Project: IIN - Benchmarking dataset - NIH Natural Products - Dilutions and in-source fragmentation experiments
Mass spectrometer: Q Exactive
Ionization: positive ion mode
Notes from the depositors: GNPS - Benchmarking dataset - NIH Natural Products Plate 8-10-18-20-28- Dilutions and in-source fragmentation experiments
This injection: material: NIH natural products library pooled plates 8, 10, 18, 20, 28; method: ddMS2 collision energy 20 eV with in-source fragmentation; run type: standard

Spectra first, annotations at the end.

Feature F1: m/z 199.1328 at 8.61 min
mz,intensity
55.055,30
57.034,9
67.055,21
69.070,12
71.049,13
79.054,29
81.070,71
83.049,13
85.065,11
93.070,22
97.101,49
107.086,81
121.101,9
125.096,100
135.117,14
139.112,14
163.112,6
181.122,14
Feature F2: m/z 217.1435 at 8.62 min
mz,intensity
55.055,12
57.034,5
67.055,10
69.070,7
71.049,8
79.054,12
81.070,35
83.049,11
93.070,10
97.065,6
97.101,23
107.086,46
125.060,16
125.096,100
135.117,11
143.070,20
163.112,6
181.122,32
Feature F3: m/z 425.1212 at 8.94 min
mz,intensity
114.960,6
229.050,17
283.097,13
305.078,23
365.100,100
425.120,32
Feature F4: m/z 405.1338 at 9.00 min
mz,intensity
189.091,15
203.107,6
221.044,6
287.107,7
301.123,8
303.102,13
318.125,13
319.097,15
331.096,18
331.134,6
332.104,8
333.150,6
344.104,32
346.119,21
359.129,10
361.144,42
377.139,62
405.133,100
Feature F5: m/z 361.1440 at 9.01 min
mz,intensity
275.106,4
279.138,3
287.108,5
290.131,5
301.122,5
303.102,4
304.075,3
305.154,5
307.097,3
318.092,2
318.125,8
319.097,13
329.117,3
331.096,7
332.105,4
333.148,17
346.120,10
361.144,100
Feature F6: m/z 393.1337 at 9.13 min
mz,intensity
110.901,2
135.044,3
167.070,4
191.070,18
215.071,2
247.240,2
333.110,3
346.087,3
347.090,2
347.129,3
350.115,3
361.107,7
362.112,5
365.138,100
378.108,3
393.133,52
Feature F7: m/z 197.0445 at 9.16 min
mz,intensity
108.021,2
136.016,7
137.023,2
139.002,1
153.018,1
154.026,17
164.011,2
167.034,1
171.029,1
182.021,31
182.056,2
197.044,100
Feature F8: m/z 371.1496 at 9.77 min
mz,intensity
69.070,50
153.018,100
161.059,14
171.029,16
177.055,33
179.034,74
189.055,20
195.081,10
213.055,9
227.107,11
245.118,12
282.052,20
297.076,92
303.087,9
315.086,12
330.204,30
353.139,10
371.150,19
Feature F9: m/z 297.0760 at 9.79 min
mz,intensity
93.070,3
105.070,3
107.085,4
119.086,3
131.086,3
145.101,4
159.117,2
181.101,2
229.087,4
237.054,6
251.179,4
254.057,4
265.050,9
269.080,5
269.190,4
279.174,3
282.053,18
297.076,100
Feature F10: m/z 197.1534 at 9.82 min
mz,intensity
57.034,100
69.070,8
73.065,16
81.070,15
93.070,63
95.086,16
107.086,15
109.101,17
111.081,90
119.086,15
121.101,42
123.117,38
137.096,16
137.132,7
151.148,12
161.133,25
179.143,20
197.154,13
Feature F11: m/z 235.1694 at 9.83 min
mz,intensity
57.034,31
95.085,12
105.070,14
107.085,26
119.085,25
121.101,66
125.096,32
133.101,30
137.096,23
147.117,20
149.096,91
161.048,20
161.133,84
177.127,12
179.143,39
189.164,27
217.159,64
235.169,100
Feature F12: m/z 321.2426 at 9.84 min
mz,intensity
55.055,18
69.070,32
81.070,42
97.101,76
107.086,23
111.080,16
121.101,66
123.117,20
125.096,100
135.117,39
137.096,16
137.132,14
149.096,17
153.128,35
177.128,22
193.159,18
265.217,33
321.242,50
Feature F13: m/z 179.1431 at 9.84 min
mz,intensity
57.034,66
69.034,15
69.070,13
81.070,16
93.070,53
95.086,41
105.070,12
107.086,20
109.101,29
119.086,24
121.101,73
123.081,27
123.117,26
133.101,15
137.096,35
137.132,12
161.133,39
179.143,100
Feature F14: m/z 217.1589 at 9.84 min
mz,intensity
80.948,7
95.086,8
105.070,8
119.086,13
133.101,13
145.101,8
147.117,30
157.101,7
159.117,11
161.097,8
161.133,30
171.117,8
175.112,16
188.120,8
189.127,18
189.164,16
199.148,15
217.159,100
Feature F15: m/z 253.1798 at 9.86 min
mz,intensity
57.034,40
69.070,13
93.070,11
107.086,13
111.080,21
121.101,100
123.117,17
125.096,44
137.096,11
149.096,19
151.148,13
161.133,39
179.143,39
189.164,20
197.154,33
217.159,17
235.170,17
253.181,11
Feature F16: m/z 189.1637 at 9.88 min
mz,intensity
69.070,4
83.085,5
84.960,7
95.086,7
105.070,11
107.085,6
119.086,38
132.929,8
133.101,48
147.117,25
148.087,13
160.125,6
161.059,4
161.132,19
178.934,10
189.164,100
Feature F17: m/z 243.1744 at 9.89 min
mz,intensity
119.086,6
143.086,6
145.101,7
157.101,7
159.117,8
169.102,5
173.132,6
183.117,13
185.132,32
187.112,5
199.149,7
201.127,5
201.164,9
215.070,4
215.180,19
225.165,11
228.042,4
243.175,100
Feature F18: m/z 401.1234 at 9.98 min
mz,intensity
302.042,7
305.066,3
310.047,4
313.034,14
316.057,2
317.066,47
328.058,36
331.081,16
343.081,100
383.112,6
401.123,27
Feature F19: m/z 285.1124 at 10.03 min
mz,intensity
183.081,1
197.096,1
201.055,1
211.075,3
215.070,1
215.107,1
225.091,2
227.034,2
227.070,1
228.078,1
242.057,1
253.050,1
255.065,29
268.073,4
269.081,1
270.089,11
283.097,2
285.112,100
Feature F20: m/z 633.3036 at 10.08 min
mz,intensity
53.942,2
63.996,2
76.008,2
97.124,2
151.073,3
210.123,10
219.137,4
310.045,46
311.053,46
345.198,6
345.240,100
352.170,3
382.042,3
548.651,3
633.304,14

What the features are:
F1 (199.1328): The ion is C11H19O3+. Estimated probability 1.00.
Peaks: 181.122 C11H17O2+ | 163.112 C11H15O+ | 139.112 C9H15O+ | 135.117 C10H15+ | 125.096 C8H13O+ | 121.101 C9H13+ | 107.086 C8H11+ | 97.101 C7H13+ | 93.070 C7H9+ | 85.065 C5H9O+ | 83.049 C5H7O+ | 81.070 C6H9+ | 79.054 C6H7+ | 71.049 C4H7O+ | 69.070 C5H9+ | 67.055 C5H7+ | 57.034 C3H5O+ | 55.055 C4H7+
F2 (217.1435): Ion C11H21O4+, likely [M+H]+ of C11H20O4; structure open. Likely class: Oxolanes. Estimated probability 0.94.
Possible structures for C11H20O4 [M+H]+ (probability): CCC(O)CC1CCC(C(C)C(=O)O)O1 (21%) | CC(O)C(C)C1CCC(C(C)C(=O)O)O1 (in silico) (9%) | 4,6-dihydroxy-3,5,7,8-tetramethyloxocan-2-one, CC1OC(=O)C(C)C(O)C(C)C(O)C1C (5%) | 4-hydroxy-7-[(2R)-2-hydroxybutyl]-3-methyloxepan-2-one, CCC(O)CC1CCC(O)C(C)C(=O)O1 (3%) | other (62%)
Peaks: 181.122 C11H17O2+ | 163.112 C11H15O+ | 143.070 C7H11O3+ | 135.117 C10H15+ | 125.096 C8H13O+ | 107.086 C8H11+ | 97.101 C7H13+ | 97.065 C6H9O+ | 93.070 C7H9+ | 83.049 C5H7O+ | 81.070 C6H9+ | 79.054 C6H7+ | 71.049 C4H7O+ | 69.070 C5H9+ | 67.055 C5H7+ | 57.034 C3H5O+ | 55.055 C4H7+
F3 (425.1212): Ion C21H22NaO8+, likely [M+Na]+ of C21H22O8; structure open. Likely class: Coumarins and derivatives. Estimated probability 1.00.
Possible structures for C21H22O8 [M+Na]+ (probability): COc1c2ccoc2cc2oc(=O)c(CC(OC(C)=O)C(C)(C)OC(C)=O)cc12 (45%) | other (55%)
Peaks: 425.120 precursor | 365.100 C19H18NaO6+ | 305.078 C17H14NaO4+ | 283.097 C17H15O4+ | 229.050 C13H9O4+
F4 (405.1338): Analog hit: auranticin A | CC=C(C)c1cc(OC)c(C)c2c1Oc1c(CO)c(O)cc(C(C)=CC(=O)O)c1C(=O)O2 | [M+H-H2O]+ | delta -18.0106 | -H2O. Ion formula C24H21O6+. The link is tentative.
Peaks: 405.133 precursor | 377.139 C23H21O5+ | 361.144 C23H21O4+ | 346.119 C22H18O4+• | 344.104 C22H16O4+• | 332.104 C21H16O4+• | 331.096 C21H15O4+ | 319.097 C20H15O4+ | 318.125 C21H18O3+• | 303.102 C20H15O3+ | 301.123 C21H17O2+ | 287.107 C20H15O2+ | 221.044 C11H9O5+ | 203.107 C13H15O2+ | 189.091 C12H13O2+
F5 (361.1440): Ion formula probably C23H21O4+. Estimated probability 0.80.
Peaks: 361.144 precursor | 346.120 C22H18O4+• | 333.148 C22H21O3+ | 332.105 C21H16O4+• | 331.096 C21H15O4+ | 329.117 C22H17O3+ | 319.097 C20H15O4+ | 318.125 C21H18O3+• | 307.097 C19H15O4+ | 305.154 C21H21O2+ | 303.102 C20H15O3+ | 301.122 C21H17O2+ | 279.138 C19H19O2+ | 275.106 C19H15O2+
F6 (393.1337): The ion is C23H21O6+.
Peaks: 393.133 precursor | 365.138 C22H21O5+ | 361.107 C22H17O5+ | 191.070 C11H11O3+ | 167.070 C9H11O3+
F7 (197.0445): Ion C9H9O5+, likely [M+H]+ of C9H8O5; structure open.
Possible structures for C9H8O5 [M+H]+ (probability): 4,6-dihydroxy-5-methoxy-1-benzofuran-3-one, COc1c(O)cc2c(c1O)C(=O)CO2 (23%) | Hanabiratakelide B, COc1c(O)cc2c(c1O)C(=O)OC2 (14%) | COc1c2cc(c(O)c1OC)C(=O)O2 (5%) | COc1cc2c(c(OC)c1O)OC2=O (5%) | 6-hydroxy-4-methoxy-1,3-benzodioxole-5-carbaldehyde, COc1c(C=O)c(O)cc2c1OCO2 (5%) | other (48%)
Peaks: 197.044 precursor | 182.021 C8H6O5+• | 154.026 C7H6O4+• | 137.023 C7H5O3+ | 136.016 C7H4O3+•
F8 (371.1496): Tentative: 5,7-dihydroxy-2-[4-hydroxy-3-methoxy-5-(3-methylbut-2-enyl)phenyl]-2,3-dihydrochromen-4-one (C21H22O6, [M+H]+), COc1cc(C2CC(=O)c3c(O)cc(O)cc3O2)cc(CC=C(C)C)c1O, or a close isomer.
Peaks: 371.150 precursor | 353.139 C21H21O5+ | 315.086 C17H15O6+ | 303.087 C16H15O6+ | 297.076 C17H13O5+ | 282.052 C16H10O5+• | 245.118 C15H17O3+ | 227.107 C15H15O2+ | 213.055 C13H9O3+ | 195.081 C14H11O+ | 189.055 C11H9O3+ | 179.034 C9H7O4+ | 177.055 C10H9O3+ | 171.029 C7H7O5+ | 161.059 C10H9O2+ | 153.018 C7H5O4+
F9 (297.0760): The ion is C17H13O5+.
Peaks: 297.076 precursor | 282.053 C16H10O5+• | 269.080 C16H13O4+ | 265.050 C16H9O4+ | 254.057 C15H10O4+• | 237.054 C15H9O3+ | 181.101 C14H13+
F10 (197.1534): The ion is C12H21O2+. Estimated probability 0.99.
Peaks: 197.154 precursor | 179.143 C12H19O+ | 161.133 C12H17+ | 151.148 C11H19+ | 137.132 C10H17+ | 137.096 C9H13O+ | 123.117 C9H15+ | 121.101 C9H13+ | 119.086 C9H11+ | 111.081 C7H11O+ | 109.101 C8H13+ | 107.086 C8H11+ | 95.086 C7H11+ | 93.070 C7H9+ | 81.070 C6H9+ | 73.065 C4H9O+ | 69.070 C5H9+ | 57.034 C3H5O+
F11 (235.1694): The ion is C15H23O2+.
Peaks: 235.169 precursor | 217.159 C15H21O+ | 189.164 C14H21+ | 179.143 C12H19O+ | 177.127 C12H17O+ | 161.133 C12H17+ | 149.096 C10H13O+ | 147.117 C11H15+ | 137.096 C9H13O+ | 133.101 C10H13+ | 125.096 C8H13O+ | 121.101 C9H13+ | 119.085 C9H11+ | 107.085 C8H11+ | 105.070 C8H9+ | 95.085 C7H11+ | 57.034 C3H5O+
F12 (321.2426): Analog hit: FA 18:3;O2 | [M+H-H2O]+ | delta +28.0313 | +C2H4. That gives C20H33O3+. The link is tentative.
Peaks: 321.242 precursor | 177.128 C12H17O+ | 153.128 C10H17O+ | 149.096 C10H13O+ | 137.132 C10H17+ | 137.096 C9H13O+ | 135.117 C10H15+ | 125.096 C8H13O+ | 123.117 C9H15+ | 121.101 C9H13+ | 111.080 C7H11O+ | 107.086 C8H11+ | 97.101 C7H13+ | 81.070 C6H9+ | 69.070 C5H9+ | 55.055 C4H7+
F13 (179.1431): The ion is C12H19O+. Estimated probability 1.00. May be an in-source fragment of F10.
Peaks: 179.143 precursor | 161.133 C12H17+ | 137.132 C10H17+ | 137.096 C9H13O+ | 133.101 C10H13+ | 123.117 C9H15+ | 123.081 C8H11O+ | 121.101 C9H13+ | 119.086 C9H11+ | 109.101 C8H13+ | 107.086 C8H11+ | 105.070 C8H9+ | 95.086 C7H11+ | 93.070 C7H9+ | 81.070 C6H9+ | 69.070 C5H9+ | 69.034 C4H5O+ | 57.034 C3H5O+
F14 (217.1589): The ion is C15H21O+. May be an in-source fragment of F11.
Peaks: 217.159 precursor | 199.148 C15H19+ | 189.164 C14H21+ | 189.127 C13H17O+ | 188.120 C13H16O+• | 175.112 C12H15O+ | 171.117 C13H15+ | 161.133 C12H17+ | 161.097 C11H13O+ | 159.117 C12H15+ | 157.101 C12H13+ | 147.117 C11H15+ | 145.101 C11H13+ | 133.101 C10H13+ | 119.086 C9H11+ | 105.070 C8H9+ | 95.086 C7H11+
F15 (253.1798): The ion is C15H25O3+.
Peaks: 253.181 precursor | 235.170 C15H23O2+ | 217.159 C15H21O+ | 197.154 C12H21O2+ | 189.164 C14H21+ | 179.143 C12H19O+ | 161.133 C12H17+ | 151.148 C11H19+ | 149.096 C10H13O+ | 137.096 C9H13O+ | 125.096 C8H13O+ | 123.117 C9H15+ | 121.101 C9H13+ | 111.080 C7H11O+ | 107.086 C8H11+ | 93.070 C7H9+ | 69.070 C5H9+ | 57.034 C3H5O+
F16 (189.1637): The ion is C14H21+. May be an in-source fragment of F11.
Peaks: 189.164 precursor | 161.132 C12H17+ | 160.125 C12H16+• | 147.117 C11H15+ | 133.101 C10H13+ | 119.086 C9H11+ | 107.085 C8H11+ | 105.070 C8H9+ | 95.086 C7H11+ | 83.085 C6H11+ | 69.070 C5H9+
F17 (243.1744): The ion is C17H23O+. Estimated probability 0.99.
Peaks: 243.175 precursor | 225.165 C17H21+ | 215.180 C16H23+ | 201.164 C15H21+ | 201.127 C14H17O+ | 199.149 C15H19+ | 187.112 C13H15O+ | 185.132 C14H17+ | 183.117 C14H15+ | 173.132 C13H17+ | 169.102 C13H13+ | 159.117 C12H15+ | 157.101 C12H13+ | 145.101 C11H13+ | 143.086 C11H11+ | 119.086 C9H11+
F18 (401.1234): Ion C21H21O8+, likely [M+H]+ of C21H20O8; structure open. Estimated probability 0.96.
Possible structures for C21H20O8 [M+H]+ (probability): COc1c2c(c(O)c3c(=O)c4c(OC)c(O)ccc4oc13)C1CCCC(C)(O2)O1 (27%) | COc1ccc(O)c2c(=O)c3c(O)c4c(c(OC)c3oc12)OC1(C)CCCC4O1 (in silico) (4%) | other (69%)
Peaks: 401.123 precursor | 383.112 C21H19O7+ | 343.081 C18H15O7+ | 331.081 C17H15O7+ | 328.058 C17H12O7+• | 317.066 C16H13O7+ | 313.034 C16H9O7+
F19 (285.1124): Ion C17H17O4+, likely [M+H]+ of C17H16O4; structure open.
Peaks: 285.112 precursor | 270.089 C16H14O4+• | 255.065 C15H11O4+ | 227.034 C13H7O4+ | 225.091 C15H13O2+ | 211.075 C14H11O2+ | 201.055 C12H9O3+
F20 (633.3036): Ion C35H46NaO9+, likely [M+Na]+ of C35H46O9; structure open.
Possible structures for C35H46O9 [M+Na]+ (probability): Asperphenalenone M, CC(=CCC1(O)C(=O)c2c(O)cc(C)c3c(O)c(C)c(O)c(c23)C1=O)CCC=C(C)CCC(O)C1(C)CCC(C(C)(C)O)O1 (11%) | Asperphenalenone E, CC(=CCCC(C)=CCC1(O)C(=O)c2c(O)cc(C)c3c(O)c(C)c(O)c(c23)C1=O)CCC=C(CO)CCC(O)C(C)(C)O (9%) | other (80%)
Peaks: 633.304 precursor | 345.240 C20H34NaO3+ | 311.053 C15H12NaO6+ | 310.045 C15H11NaO6+•
